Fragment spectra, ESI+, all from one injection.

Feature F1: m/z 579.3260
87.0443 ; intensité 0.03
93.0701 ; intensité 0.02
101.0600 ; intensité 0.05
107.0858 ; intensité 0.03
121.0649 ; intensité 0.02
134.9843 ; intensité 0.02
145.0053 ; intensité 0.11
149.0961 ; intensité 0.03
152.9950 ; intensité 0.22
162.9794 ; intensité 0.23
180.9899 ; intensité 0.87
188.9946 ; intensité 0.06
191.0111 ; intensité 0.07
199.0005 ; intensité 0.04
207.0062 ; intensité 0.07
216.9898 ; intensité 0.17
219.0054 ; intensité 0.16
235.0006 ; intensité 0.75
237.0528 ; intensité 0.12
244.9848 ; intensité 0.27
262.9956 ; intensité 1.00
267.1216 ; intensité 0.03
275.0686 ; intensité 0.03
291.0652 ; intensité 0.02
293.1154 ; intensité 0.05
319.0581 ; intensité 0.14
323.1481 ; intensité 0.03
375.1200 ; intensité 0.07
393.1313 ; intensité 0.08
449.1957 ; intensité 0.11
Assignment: Not annotated. It comes off at 447 s.

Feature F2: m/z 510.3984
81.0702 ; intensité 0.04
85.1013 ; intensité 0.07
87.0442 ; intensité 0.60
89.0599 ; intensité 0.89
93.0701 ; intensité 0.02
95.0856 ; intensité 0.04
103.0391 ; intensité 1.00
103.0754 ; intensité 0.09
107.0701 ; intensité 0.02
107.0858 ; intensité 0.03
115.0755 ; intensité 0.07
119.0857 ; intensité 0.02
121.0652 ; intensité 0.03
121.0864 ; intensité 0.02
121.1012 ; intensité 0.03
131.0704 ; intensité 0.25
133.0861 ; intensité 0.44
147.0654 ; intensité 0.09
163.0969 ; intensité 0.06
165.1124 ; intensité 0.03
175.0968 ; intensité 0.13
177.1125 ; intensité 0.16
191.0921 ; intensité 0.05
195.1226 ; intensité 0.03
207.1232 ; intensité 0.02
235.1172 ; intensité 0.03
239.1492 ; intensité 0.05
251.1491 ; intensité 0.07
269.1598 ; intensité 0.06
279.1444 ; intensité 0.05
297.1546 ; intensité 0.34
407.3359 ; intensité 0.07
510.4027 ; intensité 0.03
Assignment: Likely formula C26H52O8 ([M+NH4]+, ion C26H56NO8+). It comes off at 429 s.
Assigned peaks: 510.4027 C26H56NO8+ precursor; 407.3359 C22H47O6+; 297.1546 C12H25O8+; 279.1444 C12H23O7+; 269.1598 C11H25O7+; 251.1491 C11H23O6+; 239.1492 C10H23O6+; 191.0921 C8H15O5+; 177.1125 C8H17O4+; 175.0968 C8H15O4+; 163.0969 C7H15O4+; 147.0654 C6H11O4+; 133.0861 C6H13O3+; 131.0704 C6H11O3+; 115.0755 C6H11O2+; 103.0754 C5H11O2+; 103.0391 C4H7O3+; 89.0599 C4H9O2+; 87.0442 C4H7O2+; 85.1013 C6H13+
Structure candidates for C26H52O8 [M+NH4]+, most likely first: CCCCCCCCCCCCCCOCCOCCOCCOCCOCCOCC(=O)O 0.13; something else 0.87

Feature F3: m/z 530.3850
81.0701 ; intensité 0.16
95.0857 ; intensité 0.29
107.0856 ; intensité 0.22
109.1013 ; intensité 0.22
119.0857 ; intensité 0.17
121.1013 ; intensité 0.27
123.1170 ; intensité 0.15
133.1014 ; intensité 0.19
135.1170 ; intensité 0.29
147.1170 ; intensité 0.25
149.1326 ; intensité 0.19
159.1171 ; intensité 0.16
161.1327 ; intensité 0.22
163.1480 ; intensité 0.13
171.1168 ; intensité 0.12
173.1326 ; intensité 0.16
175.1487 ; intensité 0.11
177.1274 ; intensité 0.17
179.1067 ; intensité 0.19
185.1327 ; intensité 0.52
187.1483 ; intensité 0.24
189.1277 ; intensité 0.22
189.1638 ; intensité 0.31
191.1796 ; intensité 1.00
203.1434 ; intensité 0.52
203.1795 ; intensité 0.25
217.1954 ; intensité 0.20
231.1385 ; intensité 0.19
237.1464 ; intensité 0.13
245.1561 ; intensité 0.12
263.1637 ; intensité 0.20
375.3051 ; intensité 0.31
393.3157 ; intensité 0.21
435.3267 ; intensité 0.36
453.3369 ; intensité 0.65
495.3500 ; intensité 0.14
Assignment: Likely formula C32H48O5 ([M+NH4]+, ion C32H52NO5+). It comes off at 455 s.
Assigned peaks: 453.3369 C30H45O3+ (loss of C2H7NO2); 435.3267 C30H43O2+ (loss of C2H9NO3); 393.3157 C28H41O+; 263.1637 C16H23O3+; 231.1385 C15H19O2+; 217.1954 C16H25+; 203.1795 C15H23+; 203.1434 C14H19O+; 191.1796 C14H23+; 189.1638 C14H21+; 189.1277 C13H17O+; 187.1483 C14H19+; 185.1327 C14H17+; 179.1067 C11H15O2+; 177.1274 C12H17O+; 175.1487 C13H19+; 173.1326 C13H17+; 171.1168 C13H15+; 163.1480 C12H19+; 161.1327 C12H17+; 159.1171 C12H15+; 149.1326 C11H17+; 147.1170 C11H15+; 135.1170 C10H15+; 133.1014 C10H13+; 123.1170 C9H15+; 121.1013 C9H13+; 119.0857 C9H11+; 109.1013 C8H13+; 107.0856 C8H11+; 95.0857 C7H11+; 81.0701 C6H9+

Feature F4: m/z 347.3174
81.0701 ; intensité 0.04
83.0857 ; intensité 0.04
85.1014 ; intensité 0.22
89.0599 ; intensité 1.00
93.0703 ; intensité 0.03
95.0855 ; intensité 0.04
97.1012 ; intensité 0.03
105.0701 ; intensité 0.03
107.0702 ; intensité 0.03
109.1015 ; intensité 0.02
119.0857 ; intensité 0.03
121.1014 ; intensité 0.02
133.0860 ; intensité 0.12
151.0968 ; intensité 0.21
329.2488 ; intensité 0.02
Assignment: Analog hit: Triethylene Glycol Monododecyl Ether | CCCCCCCCCCCCOCCOCCOCCO | [M+H]+ | delta +28.0313 | +C2H4. 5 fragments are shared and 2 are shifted. Ion C20H43O4+, neutral C20H42O4. Probably C2H4 more (chain two carbons longer, or two methyls); the site is not known. The scaffold is a hypothesis. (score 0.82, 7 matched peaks). It comes off at 441 s.
Assigned peaks: 151.0968 C6H15O4+; 107.0702 C4H11O3+; 97.1012 C7H13+; 85.1014 C6H13+

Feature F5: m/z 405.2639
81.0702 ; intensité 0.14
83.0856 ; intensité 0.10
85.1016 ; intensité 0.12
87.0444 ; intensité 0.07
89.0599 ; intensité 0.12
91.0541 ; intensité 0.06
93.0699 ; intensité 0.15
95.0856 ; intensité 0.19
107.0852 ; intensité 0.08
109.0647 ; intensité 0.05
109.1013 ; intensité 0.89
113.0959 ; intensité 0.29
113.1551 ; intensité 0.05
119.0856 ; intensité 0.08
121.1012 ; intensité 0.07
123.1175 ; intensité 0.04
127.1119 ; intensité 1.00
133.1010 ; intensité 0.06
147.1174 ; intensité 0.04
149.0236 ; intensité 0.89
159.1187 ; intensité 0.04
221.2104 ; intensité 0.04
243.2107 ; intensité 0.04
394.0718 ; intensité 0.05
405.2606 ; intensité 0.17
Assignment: Likely formula C24H36O5 ([M+H]+, ion C24H37O5+). Class: Benzene and substituted derivatives. It comes off at 430 s.
Assigned peaks: 405.2606 C24H37O5+ precursor; 243.2107 C18H27+; 149.0236 C8H5O3+; 147.1174 C11H15+; 133.1010 C10H13+; 127.1119 C8H15O+; 123.1175 C9H15+; 121.1012 C9H13+; 119.0856 C9H11+; 113.0959 C7H13O+; 109.1013 C8H13+; 109.0647 C7H9O+; 107.0852 C8H11+; 95.0856 C7H11+; 93.0699 C7H9+; 91.0541 C7H7+; 87.0444 C4H7O2+; 85.1016 C6H13+; 83.0856 C6H11+; 81.0702 C6H9+

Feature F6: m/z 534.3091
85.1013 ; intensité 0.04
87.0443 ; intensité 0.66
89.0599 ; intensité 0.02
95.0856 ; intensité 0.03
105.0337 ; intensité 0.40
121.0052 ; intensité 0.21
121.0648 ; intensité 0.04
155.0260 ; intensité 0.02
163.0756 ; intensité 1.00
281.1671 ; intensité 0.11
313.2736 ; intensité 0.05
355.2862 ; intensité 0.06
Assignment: Unknown. It comes off at 433 s.

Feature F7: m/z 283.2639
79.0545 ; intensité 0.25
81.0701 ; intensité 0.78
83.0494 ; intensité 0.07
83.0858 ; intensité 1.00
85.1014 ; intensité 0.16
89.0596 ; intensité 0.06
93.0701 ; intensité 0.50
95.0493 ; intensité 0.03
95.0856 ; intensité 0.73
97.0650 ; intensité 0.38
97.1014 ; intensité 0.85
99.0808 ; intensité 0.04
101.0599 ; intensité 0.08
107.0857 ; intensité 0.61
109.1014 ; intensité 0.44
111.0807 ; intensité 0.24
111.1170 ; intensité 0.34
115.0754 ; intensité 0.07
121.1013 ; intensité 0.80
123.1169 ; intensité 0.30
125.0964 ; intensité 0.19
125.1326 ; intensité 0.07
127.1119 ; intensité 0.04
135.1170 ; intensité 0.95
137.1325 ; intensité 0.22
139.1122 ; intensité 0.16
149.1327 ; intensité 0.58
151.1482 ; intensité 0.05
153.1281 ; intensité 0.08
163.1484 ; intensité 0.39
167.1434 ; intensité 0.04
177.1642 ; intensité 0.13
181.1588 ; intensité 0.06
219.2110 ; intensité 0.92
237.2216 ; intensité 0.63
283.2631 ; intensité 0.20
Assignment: C18H34O2, [M+H]+: FA 18:1 or an isomer (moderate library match). Class: fatty acid. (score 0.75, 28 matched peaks). It comes off at 436 s.
Assigned peaks: 283.2631 C18H35O2+ precursor; 219.2110 C16H27+ (loss of C2H8O2); 167.1434 C11H19O+; 151.1482 C11H19+; 149.1327 C11H17+; 139.1122 C9H15O+; 137.1325 C10H17+; 135.1170 C10H15+; 125.0964 C8H13O+; 123.1169 C9H15+; 121.1013 C9H13+; 111.1170 C8H15+; 111.0807 C7H11O+; 109.1014 C8H13+; 107.0857 C8H11+; 99.0808 C6H11O+; 97.1014 C7H13+; 97.0650 C6H9O+; 95.0856 C7H11+; 93.0701 C7H9+; 85.1014 C6H13+; 83.0858 C6H11+; 81.0701 C6H9+; 79.0545 C6H7+

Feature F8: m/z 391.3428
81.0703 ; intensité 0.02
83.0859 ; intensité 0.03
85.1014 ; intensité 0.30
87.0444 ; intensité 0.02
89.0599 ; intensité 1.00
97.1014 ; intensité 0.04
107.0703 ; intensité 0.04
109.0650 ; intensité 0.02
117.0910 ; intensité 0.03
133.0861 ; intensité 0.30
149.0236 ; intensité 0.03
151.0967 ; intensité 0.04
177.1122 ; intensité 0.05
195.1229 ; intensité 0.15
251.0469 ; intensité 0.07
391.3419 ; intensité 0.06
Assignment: The ion is C22H47O5+. Class: Organooxygen compounds. It comes off at 441 s.
Assigned peaks: 391.3419 C22H47O5+ precursor; 195.1229 C8H19O5+; 107.0703 C4H11O3+; 97.1014 C7H13+; 85.1014 C6H13+

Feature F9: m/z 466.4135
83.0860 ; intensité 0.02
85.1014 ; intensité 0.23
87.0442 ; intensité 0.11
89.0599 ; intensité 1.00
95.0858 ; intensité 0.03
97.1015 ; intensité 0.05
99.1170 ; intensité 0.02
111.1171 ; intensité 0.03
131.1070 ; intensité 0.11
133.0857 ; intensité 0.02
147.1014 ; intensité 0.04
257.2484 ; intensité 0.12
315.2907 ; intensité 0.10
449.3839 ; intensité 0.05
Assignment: Likely formula C25H52O6 ([M+NH4]+, ion C25H56NO6+). Class: Organooxygen compounds. It comes off at 451 s.
Assigned peaks: 449.3839 C25H53O6+ (loss of NH3); 131.1070 C7H15O2+; 97.1015 C7H13+; 87.0442 C4H7O2+; 85.1014 C6H13+
Structure candidates for C25H52O6 [M+NH4]+, most likely first: CCCCCCCCCCCCOCCOCCOCC(C)OCC(C)OCC(C)O (in silico) 0.11; CCCCCCCCCCCCOCC(C)OCC(C)OCC(C)OCCOCCO 0.06; something else 0.83

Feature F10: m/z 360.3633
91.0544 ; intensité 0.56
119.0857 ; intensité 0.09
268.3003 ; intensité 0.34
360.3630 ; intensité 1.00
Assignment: [M]+ of C25H46N: Cetalkonium, CCCCCCCCCCCCCCCC[N+](C)(C)Cc1ccccc1, or an isomer much like it. Class: Benzene and substituted derivatives. It comes off at 432 s.
Assigned peaks: 360.3630 C25H46N+ precursor; 268.3003 C18H38N+ (loss of C7H8); 119.0857 C9H11+; 91.0544 C7H7+
Structure candidates for C25H46N [M]+, most likely first: Cetalkonium, CCCCCCCCCCCCCCCC[N+](C)(C)Cc1ccccc1 0.97; something else 0.03

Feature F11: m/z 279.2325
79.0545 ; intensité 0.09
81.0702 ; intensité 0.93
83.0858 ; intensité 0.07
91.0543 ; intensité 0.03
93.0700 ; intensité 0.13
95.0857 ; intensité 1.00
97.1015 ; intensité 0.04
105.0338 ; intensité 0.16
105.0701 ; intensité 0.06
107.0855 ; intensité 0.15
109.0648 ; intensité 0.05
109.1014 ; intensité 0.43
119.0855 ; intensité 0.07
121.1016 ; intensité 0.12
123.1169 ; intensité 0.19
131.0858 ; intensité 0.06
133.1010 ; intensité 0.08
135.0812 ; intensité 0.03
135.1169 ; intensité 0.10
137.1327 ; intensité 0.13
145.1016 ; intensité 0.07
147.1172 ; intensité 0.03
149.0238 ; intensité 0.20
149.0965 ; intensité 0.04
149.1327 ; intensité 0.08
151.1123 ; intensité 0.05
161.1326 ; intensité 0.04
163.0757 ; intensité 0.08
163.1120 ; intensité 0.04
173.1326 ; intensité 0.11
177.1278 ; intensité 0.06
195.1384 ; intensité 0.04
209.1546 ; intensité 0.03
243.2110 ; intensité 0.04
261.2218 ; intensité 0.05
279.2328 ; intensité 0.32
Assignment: Level 3: C18H30O2 | [M+H]+ | FA 18:3 or isomer. The chain is known only by its carbons and double bonds. Compound class: fatty acid. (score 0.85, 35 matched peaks). It comes off at 432 s.
Assigned peaks: 279.2328 C18H31O2+ precursor; 261.2218 C18H29O+ (loss of H2O); 243.2110 C18H27+ (loss of 2 H2O); 209.1546 C13H21O2+ (loss of C5H10); 195.1384 C12H19O2+ (loss of C6H12); 177.1278 C12H17O+; 163.1120 C11H15O+; 161.1326 C12H17+; 149.1327 C11H17+; 149.0965 C10H13O+; 147.1172 C11H15+; 145.1016 C11H13+; 137.1327 C10H17+; 135.1169 C10H15+; 133.1010 C10H13+; 131.0858 C10H11+; 123.1169 C9H15+; 121.1016 C9H13+; 119.0855 C9H11+; 109.1014 C8H13+; 109.0648 C7H9O+; 107.0855 C8H11+; 105.0701 C8H9+; 97.1015 C7H13+; 95.0857 C7H11+; 93.0700 C7H9+; 91.0543 C7H7+; 83.0858 C6H11+; 81.0702 C6H9+; 79.0545 C6H7+

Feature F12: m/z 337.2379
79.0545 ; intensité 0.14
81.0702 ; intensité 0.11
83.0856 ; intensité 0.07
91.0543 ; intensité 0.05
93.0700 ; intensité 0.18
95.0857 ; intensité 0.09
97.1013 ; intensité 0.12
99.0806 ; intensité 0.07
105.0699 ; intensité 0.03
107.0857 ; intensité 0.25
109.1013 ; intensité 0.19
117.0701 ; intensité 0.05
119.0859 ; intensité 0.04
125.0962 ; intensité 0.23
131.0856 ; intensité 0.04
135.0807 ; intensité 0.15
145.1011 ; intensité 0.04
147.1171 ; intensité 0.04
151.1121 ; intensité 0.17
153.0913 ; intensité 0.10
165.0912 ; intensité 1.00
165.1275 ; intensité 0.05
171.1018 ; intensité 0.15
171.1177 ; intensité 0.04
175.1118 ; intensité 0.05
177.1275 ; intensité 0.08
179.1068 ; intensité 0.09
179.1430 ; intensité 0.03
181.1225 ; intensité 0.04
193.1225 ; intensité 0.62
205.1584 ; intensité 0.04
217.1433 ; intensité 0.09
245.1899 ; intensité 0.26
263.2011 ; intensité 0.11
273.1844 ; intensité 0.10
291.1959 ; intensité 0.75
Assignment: The ion is C20H33O4+. It comes off at 417 s.
Assigned peaks: 291.1959 C18H27O3+ (loss of C2H6O); 273.1844 C18H25O2+ (loss of C2H8O2); 263.2011 C17H27O2+ (loss of C3H6O2); 245.1899 C17H25O+ (loss of C3H8O3); 217.1433 C11H21O4+; 205.1584 C14H21O+; 193.1225 C12H17O2+; 181.1225 C11H17O2+; 179.1068 C11H15O2+; 177.1275 C12H17O+; 175.1118 C12H15O+; 171.1018 C9H15O3+; 165.1275 C11H17O+; 165.0912 C10H13O2+; 153.0913 C9H13O2+; 151.1121 C10H15O+; 135.0807 C9H11O+; 125.0962 C8H13O+; 117.0701 C9H9+; 109.1013 C8H13+; 107.0857 C8H11+; 99.0806 C6H11O+; 97.1013 C7H13+; 95.0857 C7H11+; 93.0700 C7H9+; 91.0543 C7H7+; 83.0856 C6H11+; 81.0702 C6H9+; 79.0545 C6H7+

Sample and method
Study organism: Homo sapiens
MS platform: Q Exactive
Study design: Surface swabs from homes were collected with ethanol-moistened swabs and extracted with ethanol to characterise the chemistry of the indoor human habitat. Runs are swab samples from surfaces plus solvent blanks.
Extract: ethanol
Material: surface swab
Setting: house
Dataset: Homechem LCMS data
Keywords: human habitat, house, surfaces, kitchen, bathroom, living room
